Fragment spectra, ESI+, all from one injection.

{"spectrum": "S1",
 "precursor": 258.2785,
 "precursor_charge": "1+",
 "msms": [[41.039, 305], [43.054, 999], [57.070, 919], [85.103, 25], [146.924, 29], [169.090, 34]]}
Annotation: Composition C16H36NO+; not identified further. Eluted at 4.2 min.
Fragment ions: 41.039: C3H5+; 43.054: C3H7+; 57.070: C4H9+

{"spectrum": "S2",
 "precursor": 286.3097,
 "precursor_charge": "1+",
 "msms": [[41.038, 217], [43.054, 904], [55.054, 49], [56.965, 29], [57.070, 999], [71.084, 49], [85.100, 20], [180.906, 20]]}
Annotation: Composition C18H40NO+; not identified further. Eluted at 4.2 min.
Fragment ions: 41.038: C3H5+; 43.054: C3H7+; 55.054: C4H7+; 57.070: C4H9+; 71.084: C5H11+

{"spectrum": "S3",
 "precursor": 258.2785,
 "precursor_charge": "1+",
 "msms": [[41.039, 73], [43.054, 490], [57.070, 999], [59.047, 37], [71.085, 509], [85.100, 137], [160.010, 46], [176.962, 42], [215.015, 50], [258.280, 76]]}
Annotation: Composition C16H36NO+; not identified further. Eluted at 4.2 min.
Fragment ions: 41.039: C3H5+; 43.054: C3H7+; 57.070: C4H9+; 71.085: C5H11+; 85.100: C6H13+; 258.280: C16H36NO+ (precursor)

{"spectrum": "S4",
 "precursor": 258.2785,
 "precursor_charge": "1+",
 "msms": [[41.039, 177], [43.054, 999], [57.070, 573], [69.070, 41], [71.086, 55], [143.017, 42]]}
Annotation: Composition C16H36NO+; not identified further. Eluted at 4.2 min.
Fragment ions: 41.039: C3H5+; 43.054: C3H7+; 57.070: C4H9+; 69.070: C5H9+; 71.086: C5H11+

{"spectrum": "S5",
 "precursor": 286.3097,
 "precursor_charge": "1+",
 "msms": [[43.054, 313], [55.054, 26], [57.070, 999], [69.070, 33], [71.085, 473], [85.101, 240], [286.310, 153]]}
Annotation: Composition C18H40NO+; not identified further. Eluted at 4.2 min.
Fragment ions: 43.054: C3H7+; 57.070: C4H9+; 71.085: C5H11+; 85.101: C6H13+; 286.310: C18H40NO+ (precursor)

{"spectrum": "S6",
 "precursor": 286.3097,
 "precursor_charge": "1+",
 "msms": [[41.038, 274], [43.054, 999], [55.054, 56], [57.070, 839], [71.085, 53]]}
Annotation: Composition C18H40NO+; not identified further. Eluted at 4.2 min.
Fragment ions: 41.038: C3H5+; 43.054: C3H7+; 55.054: C4H7+; 57.070: C4H9+; 71.085: C5H11+

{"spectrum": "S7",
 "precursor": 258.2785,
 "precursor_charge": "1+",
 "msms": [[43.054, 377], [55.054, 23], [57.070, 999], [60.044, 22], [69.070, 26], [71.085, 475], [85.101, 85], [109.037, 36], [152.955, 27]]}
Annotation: Composition C16H36NO+; not identified further. Eluted at 4.2 min.
Fragment ions: 43.054: C3H7+; 57.070: C4H9+; 71.085: C5H11+; 85.101: C6H13+

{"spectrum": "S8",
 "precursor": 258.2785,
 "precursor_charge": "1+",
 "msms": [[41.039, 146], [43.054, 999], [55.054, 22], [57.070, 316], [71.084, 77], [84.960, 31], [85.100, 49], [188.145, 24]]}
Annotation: Composition C16H36NO+; not identified further. Eluted at 4.2 min.
Fragment ions: 41.039: C3H5+; 43.054: C3H7+; 57.070: C4H9+; 71.084: C5H11+; 85.100: C6H13+

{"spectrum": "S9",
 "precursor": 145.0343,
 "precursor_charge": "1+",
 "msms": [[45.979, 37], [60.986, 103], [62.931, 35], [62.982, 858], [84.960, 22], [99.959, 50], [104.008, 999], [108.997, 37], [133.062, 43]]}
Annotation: No annotation. Eluted at 4.3 min.

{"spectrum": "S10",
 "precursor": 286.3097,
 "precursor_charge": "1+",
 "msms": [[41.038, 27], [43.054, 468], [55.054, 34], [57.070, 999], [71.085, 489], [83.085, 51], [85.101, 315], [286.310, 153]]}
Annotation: Composition C18H40NO+; not identified further. Eluted at 4.3 min.
Fragment ions: 43.054: C3H7+; 57.070: C4H9+; 71.085: C5H11+; 83.085: C6H11+; 85.101: C6H13+; 286.310: C18H40NO+ (precursor)

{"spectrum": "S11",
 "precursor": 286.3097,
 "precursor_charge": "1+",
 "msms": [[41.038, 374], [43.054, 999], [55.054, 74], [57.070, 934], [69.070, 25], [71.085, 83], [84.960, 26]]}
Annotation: Composition C18H40NO+; not identified further. Eluted at 4.3 min.
Fragment ions: 41.038: C3H5+; 43.054: C3H7+; 55.054: C4H7+; 57.070: C4H9+; 71.085: C5H11+

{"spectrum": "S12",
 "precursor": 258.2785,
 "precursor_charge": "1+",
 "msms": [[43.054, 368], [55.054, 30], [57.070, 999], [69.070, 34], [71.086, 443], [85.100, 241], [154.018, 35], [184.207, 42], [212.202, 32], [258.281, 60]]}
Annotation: Composition C16H36NO+; not identified further. Eluted at 4.3 min.
Fragment ions: 43.054: C3H7+; 57.070: C4H9+; 71.086: C5H11+; 85.100: C6H13+; 258.281: C16H36NO+ (precursor)

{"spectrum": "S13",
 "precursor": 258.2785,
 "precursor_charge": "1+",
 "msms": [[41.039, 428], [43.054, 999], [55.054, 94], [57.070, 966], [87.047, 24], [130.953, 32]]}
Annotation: Composition C16H36NO+; not identified further. Eluted at 4.3 min.
Fragment ions: 41.039: C3H5+; 43.054: C3H7+; 55.054: C4H7+; 57.070: C4H9+

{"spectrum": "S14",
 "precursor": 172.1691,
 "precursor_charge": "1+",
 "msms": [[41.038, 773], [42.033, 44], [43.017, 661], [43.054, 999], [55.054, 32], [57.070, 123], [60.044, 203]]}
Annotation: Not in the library, but it fragments like N-Octyl-2-pyrrolidone (CCCCCCCCN1CCCC1=O) offset by -26.0157 = -C2H2. Formula C10H21NO, [M+H]+. Suggests C2H2 fewer. The link is tentative. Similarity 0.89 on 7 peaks. Eluted at 4.3 min.
Fragment ions: 41.038: C3H5+; 42.033: C2H4N+; 43.017: C2H3O+; 43.054: C3H7+; 55.054: C4H7+; 57.070: C4H9+; 60.044: C2H6NO+

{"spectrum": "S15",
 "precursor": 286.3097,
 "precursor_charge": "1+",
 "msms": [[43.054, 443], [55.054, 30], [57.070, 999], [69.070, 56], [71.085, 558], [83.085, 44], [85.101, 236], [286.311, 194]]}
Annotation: Composition C18H40NO+; not identified further. Eluted at 4.3 min.
Fragment ions: 43.054: C3H7+; 57.070: C4H9+; 69.070: C5H9+; 71.085: C5H11+; 83.085: C6H11+; 85.101: C6H13+; 286.311: C18H40NO+ (precursor)

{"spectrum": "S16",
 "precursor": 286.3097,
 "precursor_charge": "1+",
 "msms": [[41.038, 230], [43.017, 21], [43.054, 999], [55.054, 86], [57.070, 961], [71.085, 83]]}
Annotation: Composition C18H40NO+; not identified further. Eluted at 4.3 min.
Fragment ions: 41.038: C3H5+; 43.054: C3H7+; 55.054: C4H7+; 57.070: C4H9+; 71.085: C5H11+

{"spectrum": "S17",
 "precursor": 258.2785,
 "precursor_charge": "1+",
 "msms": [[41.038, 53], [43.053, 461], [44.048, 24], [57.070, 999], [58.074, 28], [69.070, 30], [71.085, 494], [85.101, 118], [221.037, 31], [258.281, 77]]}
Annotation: Composition C16H36NO+; not identified further. Eluted at 4.3 min.
Fragment ions: 41.038: C3H5+; 43.053: C3H7+; 57.070: C4H9+; 71.085: C5H11+; 85.101: C6H13+; 258.281: C16H36NO+ (precursor)

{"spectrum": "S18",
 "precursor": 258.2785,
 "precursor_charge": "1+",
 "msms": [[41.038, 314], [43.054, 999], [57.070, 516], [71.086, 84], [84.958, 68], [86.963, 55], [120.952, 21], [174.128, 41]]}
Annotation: Composition C16H36NO+; not identified further. Eluted at 4.3 min.
Fragment ions: 41.038: C3H5+; 43.054: C3H7+; 57.070: C4H9+; 71.086: C5H11+

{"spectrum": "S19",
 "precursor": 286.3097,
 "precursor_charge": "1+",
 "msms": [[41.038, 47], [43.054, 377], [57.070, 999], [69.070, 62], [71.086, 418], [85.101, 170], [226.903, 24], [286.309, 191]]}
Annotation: Composition C18H40NO+; not identified further. Eluted at 4.3 min.
Fragment ions: 41.038: C3H5+; 43.054: C3H7+; 57.070: C4H9+; 69.070: C5H9+; 71.086: C5H11+; 85.101: C6H13+; 286.309: C18H40NO+ (precursor)

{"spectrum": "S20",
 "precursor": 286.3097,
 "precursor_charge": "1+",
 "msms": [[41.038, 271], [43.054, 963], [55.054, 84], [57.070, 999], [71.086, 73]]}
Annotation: Composition C18H40NO+; not identified further. Eluted at 4.3 min.
Fragment ions: 41.038: C3H5+; 43.054: C3H7+; 55.054: C4H7+; 57.070: C4H9+; 71.086: C5H11+

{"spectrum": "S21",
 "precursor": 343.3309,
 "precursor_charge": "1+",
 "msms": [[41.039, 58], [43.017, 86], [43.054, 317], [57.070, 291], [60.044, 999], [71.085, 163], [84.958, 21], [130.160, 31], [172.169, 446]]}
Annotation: Composition C20H43N2O2+; not identified further. Class: Carboxylic acids and derivatives. Eluted at 4.3 min.
Possible structures for C10H21NO [2M+H]+ (probability): 0.30 N-octylacetamide, CCCCCCCCNC(C)=O; 0.12 N-(6-methylheptyl)acetamide, CC(=O)NCCCCCC(C)C; 0.06 CCC(C)CCCCNC(C)=O (in silico); 0.52 none of these
Fragment ions: 41.039: C3H5+; 43.017: C2H3O+; 43.054: C3H7+; 57.070: C4H9+; 60.044: C2H6NO+; 71.085: C5H11+; 172.169: C10H22NO+

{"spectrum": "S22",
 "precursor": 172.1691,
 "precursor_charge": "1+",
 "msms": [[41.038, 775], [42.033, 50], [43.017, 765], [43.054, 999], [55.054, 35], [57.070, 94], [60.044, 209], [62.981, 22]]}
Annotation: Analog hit: N-Octyl-2-pyrrolidone | CCCCCCCCN1CCCC1=O | [M+H]+ | delta -26.0157 | -C2H2. So [M+H]+ of C10H21NO. Probably C2H2 fewer; the site is not known. Treat the relationship as a lead only. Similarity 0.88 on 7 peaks. Eluted at 4.4 min.
Fragment ions: 41.038: C3H5+; 42.033: C2H4N+; 43.017: C2H3O+; 43.054: C3H7+; 55.054: C4H7+; 57.070: C4H9+; 60.044: C2H6NO+

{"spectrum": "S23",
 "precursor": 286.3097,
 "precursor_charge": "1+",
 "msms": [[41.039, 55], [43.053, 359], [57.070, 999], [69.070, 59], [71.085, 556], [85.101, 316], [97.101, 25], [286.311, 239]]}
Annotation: Composition C18H40NO+; not identified further. Eluted at 4.4 min.
Fragment ions: 41.039: C3H5+; 43.053: C3H7+; 57.070: C4H9+; 69.070: C5H9+; 71.085: C5H11+; 85.101: C6H13+; 286.311: C18H40NO+ (precursor)

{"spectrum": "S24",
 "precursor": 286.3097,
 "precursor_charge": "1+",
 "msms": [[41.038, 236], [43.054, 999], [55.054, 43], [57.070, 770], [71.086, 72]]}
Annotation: Composition C18H40NO+; not identified further. Eluted at 4.4 min.
Fragment ions: 41.038: C3H5+; 43.054: C3H7+; 55.054: C4H7+; 57.070: C4H9+; 71.086: C5H11+

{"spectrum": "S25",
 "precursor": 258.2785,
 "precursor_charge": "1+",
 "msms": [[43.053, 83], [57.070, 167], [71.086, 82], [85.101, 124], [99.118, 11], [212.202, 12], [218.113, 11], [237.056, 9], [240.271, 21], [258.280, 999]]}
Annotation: Composition C16H36NO+; not identified further. Eluted at 4.4 min.
Fragment ions: 43.053: C3H7+; 57.070: C4H9+; 71.086: C5H11+; 85.101: C6H13+; 99.118: C7H15+; 258.280: C16H36NO+ (precursor)

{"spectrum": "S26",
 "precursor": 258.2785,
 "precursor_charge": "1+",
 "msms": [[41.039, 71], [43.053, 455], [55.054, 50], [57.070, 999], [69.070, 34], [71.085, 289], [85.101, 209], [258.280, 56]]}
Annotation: Composition C16H36NO+; not identified further. Eluted at 4.4 min.
Fragment ions: 41.039: C3H5+; 43.053: C3H7+; 55.054: C4H7+; 57.070: C4H9+; 71.085: C5H11+; 85.101: C6H13+; 258.280: C16H36NO+ (precursor)

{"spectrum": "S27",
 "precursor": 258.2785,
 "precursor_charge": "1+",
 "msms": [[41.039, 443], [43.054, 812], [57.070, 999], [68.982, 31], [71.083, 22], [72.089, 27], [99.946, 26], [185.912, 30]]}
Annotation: Composition C16H36NO+; not identified further. Eluted at 4.4 min.
Fragment ions: 41.039: C3H5+; 43.054: C3H7+; 57.070: C4H9+

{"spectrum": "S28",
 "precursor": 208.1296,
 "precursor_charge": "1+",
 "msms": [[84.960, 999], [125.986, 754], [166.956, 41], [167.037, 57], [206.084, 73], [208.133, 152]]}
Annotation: No confident match or formula. Eluted at 4.4 min.

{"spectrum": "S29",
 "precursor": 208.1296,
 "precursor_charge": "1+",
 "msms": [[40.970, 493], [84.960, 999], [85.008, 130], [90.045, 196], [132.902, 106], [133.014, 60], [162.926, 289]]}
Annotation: No annotation. Eluted at 4.4 min.

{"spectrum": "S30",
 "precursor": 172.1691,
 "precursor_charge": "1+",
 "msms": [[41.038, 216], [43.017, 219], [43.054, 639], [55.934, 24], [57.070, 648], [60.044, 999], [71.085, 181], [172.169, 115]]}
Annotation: Likely formula C10H21NO ([M+H]+, ion C10H22NO+). Eluted at 4.4 min.
Possible structures for C10H21NO [M+H]+ (probability): 0.33 N-octylacetamide, CCCCCCCCNC(C)=O; 0.04 N-(6-methylheptyl)acetamide, CC(=O)NCCCCCC(C)C; 0.63 none of these
Fragment ions: 41.038: C3H5+; 43.017: C2H3O+; 43.054: C3H7+; 57.070: C4H9+; 60.044: C2H6NO+; 71.085: C5H11+; 172.169: C10H22NO+ (precursor)

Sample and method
Species: Phaeobacter piscinae
Instrument: 6540 Q-TOF LC/MS
Genome: PRJNA266107
Strain: S26
Time: 17 h
Dataset: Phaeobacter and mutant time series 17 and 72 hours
